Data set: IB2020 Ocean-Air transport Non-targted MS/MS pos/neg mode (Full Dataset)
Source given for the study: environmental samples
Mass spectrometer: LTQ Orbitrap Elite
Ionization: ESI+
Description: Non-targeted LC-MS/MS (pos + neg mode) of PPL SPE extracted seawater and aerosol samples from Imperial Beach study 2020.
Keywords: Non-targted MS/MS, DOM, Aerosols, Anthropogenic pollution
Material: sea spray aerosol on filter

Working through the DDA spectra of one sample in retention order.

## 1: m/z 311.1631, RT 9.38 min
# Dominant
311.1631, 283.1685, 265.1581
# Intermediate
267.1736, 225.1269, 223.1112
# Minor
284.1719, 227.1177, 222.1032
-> Composition C20H23O3+; not identified further.
Peak formulas, by exact mass: 223.1112 C16H15O+ loss of C4H8O2; 225.1269 C16H17O+ loss of C4H6O2; 265.1581 C19H21O+ loss of CH2O2; 267.1736 C19H23O+ loss of CO2; 283.1685 C19H23O2+ loss of CO; 311.1631 C20H23O3+ (precursor)

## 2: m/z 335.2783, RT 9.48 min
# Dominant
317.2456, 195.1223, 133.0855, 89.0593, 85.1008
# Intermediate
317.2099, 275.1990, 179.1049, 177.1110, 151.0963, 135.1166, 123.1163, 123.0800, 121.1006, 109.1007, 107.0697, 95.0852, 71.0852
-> Ion C18H39O5+, likely [M+H]+ of C18H38O5; structure open.
Peak formulas, by exact mass: 71.0852 C5H11+; 85.1008 C6H13+; 95.0852 C7H11+; 107.0697 C4H11O3+; 109.1007 C8H13+; 121.1006 C9H13+; 123.0800 C8H11O+; 123.1163 C9H15+; 135.1166 C10H15+; 151.0963 C6H15O4+; 195.1223 C8H19O5+
Possible structures for C18H38O5 [M+H]+ (probability): 2-[2-[2-(2-decoxyethoxy)ethoxy]ethoxy]ethanol, CCCCCCCCCCOCCOCCOCCOCCO: 0.30; 2-[2-[2-[2-(3-methylnonoxy)ethoxy]ethoxy]ethoxy]ethanol, CCCCCCC(C)CCOCCOCCOCCOCCO: 0.07; 2-[2-[2-[2-(8-methylnonoxy)ethoxy]ethoxy]ethoxy]ethanol, CC(C)CCCCCCCOCCOCCOCCOCCO: 0.06; 2-[2-[2-[2-(7-methylnonoxy)ethoxy]ethoxy]ethoxy]ethanol, CCC(C)CCCCCCOCCOCCOCCOCCO: 0.03; none of these: 0.54

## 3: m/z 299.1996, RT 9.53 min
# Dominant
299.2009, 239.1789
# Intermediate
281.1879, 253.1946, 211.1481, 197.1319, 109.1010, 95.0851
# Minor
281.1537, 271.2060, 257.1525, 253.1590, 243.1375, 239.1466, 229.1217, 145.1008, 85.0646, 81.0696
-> Composition C20H27O2+; not identified further.
Peak formulas, by exact mass: 81.0696 C6H9+; 85.0646 C5H9O+; 95.0851 C7H11+; 109.1010 C8H13+; 145.1008 C11H13+; 197.1319 C15H17+; 211.1481 C16H19+ loss of C4H8O2; 229.1217 C15H17O2+ loss of C5H10; 239.1789 C18H23+ loss of C2H4O2; 243.1375 C16H19O2+ loss of C4H8; 253.1946 C19H25+ loss of CH2O2; 257.1525 C17H21O2+ loss of C3H6; 299.2009 C20H27O2+ (precursor)

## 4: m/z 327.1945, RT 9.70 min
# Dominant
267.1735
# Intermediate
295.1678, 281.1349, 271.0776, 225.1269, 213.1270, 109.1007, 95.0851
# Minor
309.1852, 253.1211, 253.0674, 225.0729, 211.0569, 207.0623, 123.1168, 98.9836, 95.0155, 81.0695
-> Composition C21H27O3+; not identified further.
Peak formulas, by exact mass: 95.0851 C7H11+; 109.1007 C8H13+; 213.1270 C15H17O+; 225.1269 C16H17O+; 267.1735 C19H23O+ loss of C2H4O2; 295.1678 C20H23O2+ loss of CH4O

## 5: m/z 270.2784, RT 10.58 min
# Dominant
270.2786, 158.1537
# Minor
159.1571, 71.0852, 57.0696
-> Ion C17H36NO+, likely [M+H]+ of C17H35NO; structure open.
Peak formulas, by exact mass: 57.0696 C4H9+; 71.0852 C5H11+; 158.1537 C9H20NO+; 270.2786 C17H36NO+ (precursor)

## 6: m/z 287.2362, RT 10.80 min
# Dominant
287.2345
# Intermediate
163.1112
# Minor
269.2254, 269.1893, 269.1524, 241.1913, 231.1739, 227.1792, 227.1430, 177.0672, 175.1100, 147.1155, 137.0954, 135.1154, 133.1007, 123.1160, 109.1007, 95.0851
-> Composition C20H31O+; not identified further.
Peak formulas, by exact mass: 95.0851 C7H11+; 109.1007 C8H13+; 123.1160 C9H15+; 133.1007 C10H13+; 135.1154 C10H15+; 137.0954 C9H13O+; 147.1155 C11H15+; 163.1112 C11H15O+; 227.1792 C17H23+ loss of C3H8O; 231.1739 C16H23O+ loss of C4H8; 269.2254 C20H29+ loss of H2O; 287.2345 C20H31O+ (precursor)
Possible structures for C20H30O [M+H]+ (probability): Neoabietal, CC(C)=C1C=C2CCC3C(C)(C=O)CCCC3(C)C2CC1: 0.08; C=C1CCC=C(C)CC2OC(C)(C)C3=CCC(C)(CC1)C32: 0.05; none of these: 0.87
